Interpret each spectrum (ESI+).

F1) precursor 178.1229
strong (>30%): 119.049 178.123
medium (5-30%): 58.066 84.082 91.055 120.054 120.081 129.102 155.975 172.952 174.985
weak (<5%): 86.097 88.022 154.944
The ion is C11H16NO+. (p = 0.99). RT 85 s.
Ranked candidates for C11H16NO [M]+: 28% (2-formylphenyl)methyl-trimethylazanium, C[N+](C)(C)Cc1ccccc1C=O; 22% (3-formylphenyl)methyl-trimethylazanium, C[N+](C)(C)Cc1cccc(C=O)c1; 10% trimethyl(phenacyl)azanium, C[N+](C)(C)CC(=O)c1ccccc1; 40% other
Peaks: 58.066 C3H8N+ (C8H8O lost); 84.082 C5H10N+ (C6H6O lost); 86.097 C5H12N+ (C6H4O lost); 91.055 C7H7+ (C4H9NO lost); 119.049 C8H7O+ (C3H9N lost); 120.081 C8H10N+ (C3H6O lost); 178.123 C11H16NO+ (precursor)

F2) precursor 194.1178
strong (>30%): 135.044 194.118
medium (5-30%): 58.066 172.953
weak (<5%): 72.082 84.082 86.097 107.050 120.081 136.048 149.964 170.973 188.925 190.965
The ion is C11H16NO2+. (p = 0.99). RT 88 s.
Peaks: 58.066 C3H8N+ (C8H8O2 lost); 72.082 C4H10N+ (C7H6O2 lost); 84.082 C5H10N+ (C6H6O2 lost); 86.097 C5H12N+ (C6H4O2 lost); 120.081 C8H10N+ (C3H6O2 lost); 135.044 C8H7O2+ (C3H9N lost); 194.118 C11H16NO2+ (precursor)

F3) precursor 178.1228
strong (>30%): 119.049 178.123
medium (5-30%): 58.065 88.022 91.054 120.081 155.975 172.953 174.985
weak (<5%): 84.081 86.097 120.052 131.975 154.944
The ion is C11H16NO+. Likely class: Benzene and substituted derivatives. (p = 0.99). RT 95 s.
Ranked candidates for C11H16NO [M]+: 28% (2-formylphenyl)methyl-trimethylazanium, C[N+](C)(C)Cc1ccccc1C=O; 22% (3-formylphenyl)methyl-trimethylazanium, C[N+](C)(C)Cc1cccc(C=O)c1; 10% trimethyl(phenacyl)azanium, C[N+](C)(C)CC(=O)c1ccccc1; 40% other
Peaks: 58.065 C3H8N+ (C8H8O lost); 84.081 C5H10N+ (C6H6O lost); 86.097 C5H12N+ (C6H4O lost); 91.054 C7H7+ (C4H9NO lost); 119.049 C8H7O+ (C3H9N lost); 120.081 C8H10N+ (C3H6O lost); 178.123 C11H16NO+ (precursor)

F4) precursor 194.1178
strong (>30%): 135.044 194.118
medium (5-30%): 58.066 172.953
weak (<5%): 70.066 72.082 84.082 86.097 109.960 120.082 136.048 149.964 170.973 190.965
The ion is C11H16NO2+. (p = 0.99). RT 98 s.
Ranked candidates for C11H16NO2 [M]+: 15% (4-carboxyphenyl)methyl-trimethylazanium, C[N+](C)(C)Cc1ccc(C(=O)O)cc1; 7% C[N+](C)(C)CC(=O)c1ccc(O)cc1 (in silico); 78% other
Peaks: 58.066 C3H8N+ (C8H8O2 lost); 70.066 C4H8N+ (C7H8O2 lost); 72.082 C4H10N+ (C7H6O2 lost); 84.082 C5H10N+ (C6H6O2 lost); 86.097 C5H12N+ (C6H4O2 lost); 135.044 C8H7O2+ (C3H9N lost); 194.118 C11H16NO2+ (precursor)

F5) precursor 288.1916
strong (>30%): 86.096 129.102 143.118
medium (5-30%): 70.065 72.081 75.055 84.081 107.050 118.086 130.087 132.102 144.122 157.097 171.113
Ion C13H26N3O4+, likely [M+H]+ of C13H25N3O4; structure open. (p = 0.97). RT 103 s.
Ranked candidates for C13H25N3O4 [M+H]+: 23% Gly-Ile-Val, CCC(C)C(NC(=O)CN)C(=O)NC(C(=O)O)C(C)C; 7% Gly-Leu-Val, CC(C)CC(NC(=O)CN)C(=O)NC(C(=O)O)C(C)C; 70% other
Peaks: 70.065 C4H8N+; 72.081 C4H10N+; 75.055 C2H7N2O+; 84.081 C5H10N+; 86.096 C5H12N+; 118.086 C5H12NO2+ (C8H14N2O2 lost); 129.102 C6H13N2O+ (C7H13NO3 lost); 130.087 C6H12NO2+ (C7H14N2O2 lost); 132.102 C6H14NO2+ (C7H12N2O2 lost); 143.118 C7H15N2O+ (C6H11NO3 lost); 157.097 C7H13N2O2+ (C6H13NO2 lost); 171.113 C8H15N2O2+ (C5H11NO2 lost)

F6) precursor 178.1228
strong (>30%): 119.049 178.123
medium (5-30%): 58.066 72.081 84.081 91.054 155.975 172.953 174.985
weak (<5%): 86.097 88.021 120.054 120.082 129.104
The ion is C11H16NO+. Likely class: Benzene and substituted derivatives. (p = 0.99). RT 106 s.
Ranked candidates for C11H16NO [M]+: 28% (2-formylphenyl)methyl-trimethylazanium, C[N+](C)(C)Cc1ccccc1C=O; 22% (3-formylphenyl)methyl-trimethylazanium, C[N+](C)(C)Cc1cccc(C=O)c1; 10% trimethyl(phenacyl)azanium, C[N+](C)(C)CC(=O)c1ccccc1; 40% other
Peaks: 58.066 C3H8N+ (C8H8O lost); 72.081 C4H10N+ (C7H6O lost); 84.081 C5H10N+ (C6H6O lost); 86.097 C5H12N+ (C6H4O lost); 91.054 C7H7+ (C4H9NO lost); 119.049 C8H7O+ (C3H9N lost); 178.123 C11H16NO+ (precursor)

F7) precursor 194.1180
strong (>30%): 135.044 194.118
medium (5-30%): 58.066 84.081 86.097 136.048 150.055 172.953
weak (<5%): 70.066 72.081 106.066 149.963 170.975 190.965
The ion is C11H16NO2+. (p = 0.91). RT 109 s.
Peaks: 58.066 C3H8N+ (C8H8O2 lost); 70.066 C4H8N+ (C7H8O2 lost); 72.081 C4H10N+ (C7H6O2 lost); 84.081 C5H10N+ (C6H6O2 lost); 86.097 C5H12N+ (C6H4O2 lost); 135.044 C8H7O2+ (C3H9N lost); 150.055 C8H8NO2+ (C3H8 lost); 194.118 C11H16NO2+ (precursor)

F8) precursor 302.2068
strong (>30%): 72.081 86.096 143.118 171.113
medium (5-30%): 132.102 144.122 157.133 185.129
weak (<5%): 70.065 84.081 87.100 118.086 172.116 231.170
Ion C14H28N3O4+, likely [M+H]+ of C14H27N3O4; structure open. (p = 1.00). RT 114 s.
Ranked candidates for C14H27N3O4 [M+H]+: 18% Ala-Val-Ile, CCC(C)C(NC(=O)C(NC(=O)C(C)N)C(C)C)C(=O)O; 12% Ala-Val-Leu, CC(C)CC(NC(=O)C(NC(=O)C(C)N)C(C)C)C(=O)O; 70% other
Peaks: 70.065 C4H8N+; 72.081 C4H10N+; 86.096 C5H12N+; 132.102 C6H14NO2+ (C8H14N2O2 lost); 143.118 C7H15N2O+ (C7H13NO3 lost); 157.133 C8H17N2O+ (C6H11NO3 lost); 171.113 C8H15N2O2+ (C6H13NO2 lost); 185.129 C9H17N2O2+ (C5H11NO2 lost)

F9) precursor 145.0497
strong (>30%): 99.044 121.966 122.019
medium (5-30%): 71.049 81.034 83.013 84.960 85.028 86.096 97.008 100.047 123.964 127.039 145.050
The ion is C6H9O4+. (p = 0.98). RT 115 s.
Peaks: 71.049 C4H7O+ (C2H2O3 lost); 81.034 C5H5O+ (CH2O2 + H2O lost); 83.013 C4H3O2+ (C2H6O2 lost); 85.028 C4H5O2+ (C2H4O2 lost); 99.044 C5H7O2+ (CH2O2 lost); 127.039 C6H7O3+ (H2O lost); 145.050 C6H9O4+ (precursor)

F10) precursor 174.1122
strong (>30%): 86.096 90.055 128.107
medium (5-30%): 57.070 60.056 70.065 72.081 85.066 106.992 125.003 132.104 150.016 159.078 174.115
Ion C8H16NO3+, likely [M+H]+ of C8H15NO3; structure open. (p = 0.97). RT 119 s.
Ranked candidates for C8H15NO3 [M+H]+: 37% N-acetyl-l-leucine, CC(=O)NC(CC(C)C)C(=O)O; 11% N-acetyl-d-norleucine, CCCCC(NC(C)=O)C(=O)O; 5% N-Acetyl-allo-isoleucine, CCC(C)C(NC(C)=O)C(=O)O; 47% other
Peaks: 57.070 C4H9+ (C4H7NO3 lost); 70.065 C4H8N+ (C4H8O3 lost); 72.081 C4H10N+ (C4H6O3 lost); 85.066 C5H9O+ (C3H7NO2 lost); 86.096 C5H12N+ (C3H4O3 lost); 90.055 C3H8NO2+ (C5H8O lost); 128.107 C7H14NO+ (CH2O2 lost)

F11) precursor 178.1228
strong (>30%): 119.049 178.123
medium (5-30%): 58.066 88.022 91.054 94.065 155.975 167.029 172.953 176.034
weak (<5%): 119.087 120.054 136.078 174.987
Ion C11H16NO+, likely [M+H]+ of C11H15NO; structure open. (p = 0.94). RT 124 s.
Peaks: 58.066 C3H8N+ (C8H8O lost); 91.054 C7H7+ (C4H9NO lost); 94.065 C6H8N+ (C5H8O lost); 119.049 C8H7O+ (C3H9N lost); 178.123 C11H16NO+ (precursor)

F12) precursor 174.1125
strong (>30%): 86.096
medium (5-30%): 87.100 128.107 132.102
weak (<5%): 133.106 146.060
Putatively N-acetyl-l-leucine (C8H15NO3, [M+H]+): CC(=O)NC(CC(C)C)C(=O)O Regioisomers cannot be ruled out by MS2. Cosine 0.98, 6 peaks. RT 129 s.
Peaks: 86.096 C5H12N+ (C3H4O3 lost); 128.107 C7H14NO+ (CH2O2 lost); 132.102 C6H14NO2+ (C2H2O lost)

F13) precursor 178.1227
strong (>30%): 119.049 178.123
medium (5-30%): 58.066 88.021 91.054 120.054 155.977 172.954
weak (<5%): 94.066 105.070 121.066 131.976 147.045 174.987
The ion is C11H16NO+. (p = 1.00). RT 146 s.
Ranked candidates for C11H16NO [M]+: 27% (3-formylphenyl)methyl-trimethylazanium, C[N+](C)(C)Cc1cccc(C=O)c1; 27% (2-formylphenyl)methyl-trimethylazanium, C[N+](C)(C)Cc1ccccc1C=O; 16% trimethyl(phenacyl)azanium, C[N+](C)(C)CC(=O)c1ccccc1; 4% (4-formylphenyl)methyl-trimethylazanium, C[N+](C)(C)Cc1ccc(C=O)cc1; 26% other
Peaks: 58.066 C3H8N+ (C8H8O lost); 91.054 C7H7+ (C4H9NO lost); 119.049 C8H7O+ (C3H9N lost); 121.066 C8H9O+ (C3H7N lost); 178.123 C11H16NO+ (precursor)

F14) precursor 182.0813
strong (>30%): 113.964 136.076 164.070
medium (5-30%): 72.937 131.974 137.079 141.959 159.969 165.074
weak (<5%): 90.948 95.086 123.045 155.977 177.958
Ion C9H12NO3+, likely [M+H]+ of C9H11NO3; structure open. (p = 0.90). RT 149 s.
Peaks: 136.076 C8H10NO+ (CH2O2 lost); 164.070 C9H10NO2+ (H2O lost)

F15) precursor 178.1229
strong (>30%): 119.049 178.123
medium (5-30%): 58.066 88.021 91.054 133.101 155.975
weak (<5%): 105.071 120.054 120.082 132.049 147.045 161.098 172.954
The ion is C11H16NO+. (p = 1.00). RT 157 s.
Ranked candidates for C11H16NO [M]+: 27% (3-formylphenyl)methyl-trimethylazanium, C[N+](C)(C)Cc1cccc(C=O)c1; 27% (2-formylphenyl)methyl-trimethylazanium, C[N+](C)(C)Cc1ccccc1C=O; 16% trimethyl(phenacyl)azanium, C[N+](C)(C)CC(=O)c1ccccc1; 4% (4-formylphenyl)methyl-trimethylazanium, C[N+](C)(C)Cc1ccc(C=O)cc1; 26% other
Peaks: 58.066 C3H8N+ (C8H8O lost); 91.054 C7H7+ (C4H9NO lost); 119.049 C8H7O+ (C3H9N lost); 133.101 C10H13+ (CH3NO lost); 178.123 C11H16NO+ (precursor)

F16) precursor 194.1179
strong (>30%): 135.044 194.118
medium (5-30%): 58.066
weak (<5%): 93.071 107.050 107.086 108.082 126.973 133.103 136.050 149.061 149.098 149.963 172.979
The ion is C11H16NO2+. (p = 1.00). RT 168 s.
Ranked candidates for C11H16NO2 [M]+: 30% (4-carboxyphenyl)methyl-trimethylazanium, C[N+](C)(C)Cc1ccc(C(=O)O)cc1; 70% other
Peaks: 58.066 C3H8N+ (C8H8O2 lost); 93.071 C7H9+ (C4H7NO2 lost); 135.044 C8H7O2+ (C3H9N lost); 194.118 C11H16NO2+ (precursor)

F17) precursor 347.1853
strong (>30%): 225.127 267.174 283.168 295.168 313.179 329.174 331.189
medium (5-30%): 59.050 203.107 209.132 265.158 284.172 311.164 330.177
The ion is C20H27O5+. (p = 1.00). RT 178 s.
Peaks: 59.050 C3H7O+; 203.107 C13H15O2+ (C7H12O3 lost); 209.132 C16H17+ (C4H10O5 lost); 225.127 C16H17O+ (C4H10O4 lost); 265.158 C19H21O+ (CH6O4 lost); 267.174 C19H23O+ (CH4O4 lost); 283.168 C19H23O2+ (CH2O2 + H2O lost); 311.164 C20H23O3+ (2 H2O lost); 329.174 C20H25O4+ (H2O lost)

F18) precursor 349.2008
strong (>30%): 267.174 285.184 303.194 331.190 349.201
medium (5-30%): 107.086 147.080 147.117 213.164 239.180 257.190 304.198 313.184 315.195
The ion is best explained as C20H29O5+. RT 191 s.
Peaks: 107.086 C8H11+; 147.080 C10H11O+; 147.117 C11H15+; 213.164 C16H21+ (C4H8O5 lost); 239.180 C18H23+ (C2H6O5 lost); 257.190 C18H25O+ (C2H4O4 lost); 267.174 C19H23O+ (CH6O4 lost); 285.184 C19H25O2+ (CH2O2 + H2O lost); 303.194 C19H27O3+ (CH2O2 lost); 331.190 C20H27O4+ (H2O lost); 349.201 C20H29O5+ (precursor)

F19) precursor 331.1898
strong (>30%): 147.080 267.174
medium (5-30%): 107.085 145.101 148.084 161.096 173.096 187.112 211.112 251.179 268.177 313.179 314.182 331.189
The ion is C20H27O4+. (p = 1.00). RT 192 s.
Peaks: 107.085 C8H11+; 145.101 C11H13+ (C9H14O4 lost); 147.080 C10H11O+ (C10H16O3 lost); 161.096 C11H13O+ (C9H14O3 lost); 173.096 C12H13O+ (C8H14O3 lost); 187.112 C13H15O+ (C7H12O3 lost); 211.112 C15H15O+ (C5H12O3 lost); 251.179 C19H23+ (CH4O4 lost); 267.174 C19H23O+ (CH2O2 + H2O lost); 313.179 C20H25O3+ (H2O lost); 331.189 C20H27O4+ (precursor)

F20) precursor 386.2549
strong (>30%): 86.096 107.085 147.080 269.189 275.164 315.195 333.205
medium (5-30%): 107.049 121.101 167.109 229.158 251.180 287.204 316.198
The ion is C20H36NO6+. Likely class: Prenol lipids. (p = 0.98). RT 198 s.
Peaks: 107.049 C7H7O+; 107.085 C8H11+; 121.101 C9H13+; 147.080 C10H11O+; 251.180 C19H23+ (CH13NO6 lost); 269.189 C19H25O+ (CH11NO5 lost); 275.164 C17H23O3+ (C3H13NO3 lost); 315.195 C20H27O3+ (H9NO3 lost); 333.205 C20H29O4+ (2 H2O + NH3 lost)

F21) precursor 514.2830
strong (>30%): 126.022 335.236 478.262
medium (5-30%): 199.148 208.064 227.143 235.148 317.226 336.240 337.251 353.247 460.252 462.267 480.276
The ion is C26H44NO7S+. Likely class: Steroids and steroid derivatives. (p = 1.00). RT 198 s.
Peaks: 126.022 C2H8NO3S+; 199.148 C15H19+; 208.064 C7H14NO4S+; 227.143 C16H19O+; 235.148 C18H19+; 317.226 C24H29+ (C2H15NO7S lost); 335.236 C24H31O+ (C2H13NO6S lost); 337.251 C24H33O+ (C2H11NO6S lost); 353.247 C24H33O2+ (C2H11NO5S lost); 460.252 C26H38NO4S+ (3 H2O lost); 478.262 C26H40NO5S+ (2 H2O lost)

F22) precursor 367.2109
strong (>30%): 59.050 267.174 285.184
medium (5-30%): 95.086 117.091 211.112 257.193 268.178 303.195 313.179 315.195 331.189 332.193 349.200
The ion is C20H31O6+. (p = 0.95). RT 202 s.
Peaks: 59.050 C3H7O+; 95.086 C7H11+; 117.091 C6H13O2+; 267.174 C19H23O+ (CH8O5 lost); 285.184 C19H25O2+ (CH6O4 lost); 303.195 C19H27O3+ (CH2O2 + H2O lost); 313.179 C20H25O3+ (3 H2O lost); 331.189 C20H27O4+ (2 H2O lost); 349.200 C20H29O5+ (H2O lost)

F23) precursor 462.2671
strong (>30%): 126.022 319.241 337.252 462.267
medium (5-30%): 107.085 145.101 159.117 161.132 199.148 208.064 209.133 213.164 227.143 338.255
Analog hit: Taurodeoxycholic acid | CC(CCC(=O)NCCS(=O)(=O)O)C1CCC2C3CCC4CC(O)CCC4(C)C3CC(O)C12C | [M+H-2H2O]+ | delta -2.0157 | -H2. Ion formula C26H40NO4S+. The link is tentative. RT 202 s.
Peaks: 107.085 C8H11+; 126.022 C2H8NO3S+; 145.101 C11H13+; 159.117 C12H15+; 161.132 C12H17+; 199.148 C15H19+; 208.064 C7H14NO4S+; 209.133 C16H17+; 213.164 C16H21+; 227.143 C16H19O+; 319.241 C24H31+ (C2H9NO4S lost); 337.252 C24H33O+ (C2H7NO3S lost); 462.267 C26H40NO4S+ (precursor)

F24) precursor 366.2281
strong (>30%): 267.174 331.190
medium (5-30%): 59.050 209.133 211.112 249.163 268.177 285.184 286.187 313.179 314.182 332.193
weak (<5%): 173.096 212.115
Ion C20H32NO5+, likely [M+NH4]+ of C20H28O5; structure open. (p = 0.95). RT 203 s.
Peaks: 59.050 C3H7O+; 173.096 C12H13O+ (C8H19NO4 lost); 249.163 C19H21+ (CH11NO5 lost); 267.174 C19H23O+ (CH9NO4 lost); 285.184 C19H25O2+ (CH7NO3 lost); 313.179 C20H25O3+ (2 H2O + NH3 lost); 331.190 C20H27O4+ (H2O + NH3 lost)

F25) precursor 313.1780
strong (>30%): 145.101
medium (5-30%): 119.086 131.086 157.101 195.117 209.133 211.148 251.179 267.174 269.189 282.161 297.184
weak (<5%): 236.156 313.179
The ion is C20H25O3+. (p = 1.00). RT 209 s.
Peaks: 119.086 C9H11+ (C11H14O3 lost); 131.086 C10H11+ (C10H14O3 lost); 145.101 C11H13+ (C9H12O3 lost); 157.101 C12H13+ (C8H12O3 lost); 195.117 C15H15+ (C5H10O3 lost); 209.133 C16H17+ (C4H8O3 lost); 211.148 C16H19+ (C4H6O3 lost); 251.179 C19H23+ (CH2O3 lost); 267.174 C19H23O+ (CH2O2 lost); 269.189 C19H25O+ (CO2 lost); 313.179 C20H25O3+ (precursor)

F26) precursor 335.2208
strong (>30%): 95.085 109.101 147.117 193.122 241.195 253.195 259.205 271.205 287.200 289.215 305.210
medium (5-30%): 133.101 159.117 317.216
The ion is C20H31O4+. (p = 1.00). RT 213 s.
Peaks: 95.085 C7H11+; 109.101 C8H13+; 133.101 C10H13+; 147.117 C11H15+ (C9H16O4 lost); 159.117 C12H15+ (C8H16O4 lost); 193.122 C12H17O2+ (C8H14O2 lost); 241.195 C18H25+ (C2H6O4 lost); 253.195 C19H25+ (CH6O4 lost); 259.205 C18H27O+ (C2H4O3 lost); 271.205 C19H27O+ (CH2O2 + H2O lost); 287.200 C19H27O2+ (CH4O2 lost); 289.215 C19H29O2+ (CH2O2 lost); 305.210 C19H29O3+ (CH2O lost)

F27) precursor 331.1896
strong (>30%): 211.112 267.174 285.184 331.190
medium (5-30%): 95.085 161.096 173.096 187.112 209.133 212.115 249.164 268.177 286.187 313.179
The ion is C20H27O4+. (p = 1.00). RT 214 s.
Peaks: 95.085 C7H11+; 161.096 C11H13O+ (C9H14O3 lost); 173.096 C12H13O+ (C8H14O3 lost); 187.112 C13H15O+ (C7H12O3 lost); 209.133 C16H17+ (C4H10O4 lost); 211.112 C15H15O+ (C5H12O3 lost); 249.164 C19H21+ (CH6O4 lost); 267.174 C19H23O+ (CH2O2 + H2O lost); 285.184 C19H25O2+ (CH2O2 lost); 313.179 C20H25O3+ (H2O lost); 331.190 C20H27O4+ (precursor)

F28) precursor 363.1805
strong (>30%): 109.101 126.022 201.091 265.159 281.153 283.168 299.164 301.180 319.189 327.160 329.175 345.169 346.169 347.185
Ion C20H27O6+, likely [M+H]+ of C20H26O6; structure open. (p = 0.86). RT 214 s.
Peaks: 109.101 C8H13+; 201.091 C13H13O2+ (C7H14O4 lost); 265.159 C19H21O+ (CH6O5 lost); 281.153 C19H21O2+ (CH6O4 lost); 283.168 C19H23O2+ (CH4O4 lost); 299.164 C19H23O3+ (CH2O2 + H2O lost); 301.180 C19H25O3+ (CH2O3 lost); 319.189 C19H27O4+ (CO2 lost); 327.160 C20H23O4+ (2 H2O lost); 345.169 C20H25O5+ (H2O lost)

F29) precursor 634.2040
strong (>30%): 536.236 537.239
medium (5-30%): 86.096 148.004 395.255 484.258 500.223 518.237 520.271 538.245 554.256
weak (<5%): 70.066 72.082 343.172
No confident match or formula. RT 218 s.

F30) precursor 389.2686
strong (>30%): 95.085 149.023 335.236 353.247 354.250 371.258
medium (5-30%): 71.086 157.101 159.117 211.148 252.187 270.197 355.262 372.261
The ion is C24H37O4+. (p = 1.00). RT 220 s.
Peaks: 71.086 C5H11+; 95.085 C7H11+; 149.023 C8H5O3+; 157.101 C12H13+; 159.117 C12H15+; 211.148 C16H19+ (C8H18O4 lost); 252.187 C19H24+•; 270.197 C19H26O+•; 335.236 C24H31O+ (3 H2O lost); 353.247 C24H33O2+ (2 H2O lost); 371.258 C24H35O3+ (H2O lost)

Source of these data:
Source: Mus musculus
Acquired on: Q-Exactive
Preparation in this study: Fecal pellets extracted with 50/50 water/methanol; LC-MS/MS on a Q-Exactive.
This injection: time: collection 9; genotype: LDLR knockout; medium: high-fat diet; dose: 8 weeks; treatment: intermittent hypoxia (IHH); extract: 50/50 water/methanol; material: feces; setting: In chamber; latitude and longitude as deposited: 32.84 N, 117.26 W; cage: 2
Project: Mouse Fecal Metabolites
